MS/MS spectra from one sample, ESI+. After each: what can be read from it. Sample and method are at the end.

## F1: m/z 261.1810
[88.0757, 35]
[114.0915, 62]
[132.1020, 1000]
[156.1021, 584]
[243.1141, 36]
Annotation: Ion formula C12H25N2O4+; adduct and structure open. Eluted at 0.7 min.
Assigned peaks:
  114.0915 C6H12NO+
  132.1020 C6H14NO2+
  156.1021 C8H14NO2+

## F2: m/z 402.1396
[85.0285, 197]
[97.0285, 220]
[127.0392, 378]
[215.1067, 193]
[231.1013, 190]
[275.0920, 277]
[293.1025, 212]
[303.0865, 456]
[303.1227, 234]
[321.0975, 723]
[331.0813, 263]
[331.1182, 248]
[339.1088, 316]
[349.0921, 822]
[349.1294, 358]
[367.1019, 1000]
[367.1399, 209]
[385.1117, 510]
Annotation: C17H24NO10+; most likely C17H20O10 as [M+NH4]+. No structure assigned. Eluted at 0.8 min.
Assigned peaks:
  85.0285 C4H5O2+
  97.0285 C5H5O2+
  127.0392 C6H7O3+
  215.1067 C14H15O2+
  231.1013 C14H15O3+
  275.0920 C15H15O5+
  293.1025 C15H17O6+
  303.0865 C16H15O6+ (CH9NO4 lost)
  321.0975 C16H17O7+ (CH7NO3 lost)
  331.0813 C17H15O7+ (H9NO3 lost)
  349.0921 C17H17O8+ (2 H2O + NH3 lost)
  367.1019 C17H19O9+ (H2O + NH3 lost)

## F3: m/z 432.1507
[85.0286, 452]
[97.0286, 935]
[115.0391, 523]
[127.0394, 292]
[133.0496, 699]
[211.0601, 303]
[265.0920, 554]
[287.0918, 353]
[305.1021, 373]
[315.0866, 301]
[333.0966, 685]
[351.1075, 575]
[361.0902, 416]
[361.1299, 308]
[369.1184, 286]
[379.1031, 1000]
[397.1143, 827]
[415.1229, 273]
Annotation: Ion formula C18H26NO11+; adduct and structure open. Eluted at 0.8 min.
Assigned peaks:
  85.0286 C4H5O2+
  97.0286 C5H5O2+
  115.0391 C5H7O3+
  127.0394 C6H7O3+
  133.0496 C5H9O4+
  211.0601 C10H11O5+
  265.0920 C10H17O8+
  287.0918 C16H15O5+
  305.1021 C16H17O6+
  315.0866 C17H15O6+
  333.0966 C17H17O7+ (CH9NO4 lost)
  351.1075 C17H19O8+ (CH7NO3 lost)
  369.1184 C17H21O9+ (CH5NO2 lost)
  379.1031 C18H19O9+ (2 H2O + NH3 lost)
  397.1143 C18H21O10+ (H2O + NH3 lost)
  415.1229 C18H23O11+ (NH3 lost)

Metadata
Source given for the study: Ocean Environmental Samples
Acquired on: Q Exactive
Study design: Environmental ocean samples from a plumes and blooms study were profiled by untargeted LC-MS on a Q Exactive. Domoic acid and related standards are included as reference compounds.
Run details: method: Q Exactive LC-MS
Title: 220420 PlumesBlooms EnvMetabOrbi
Tags: Ocean
Repository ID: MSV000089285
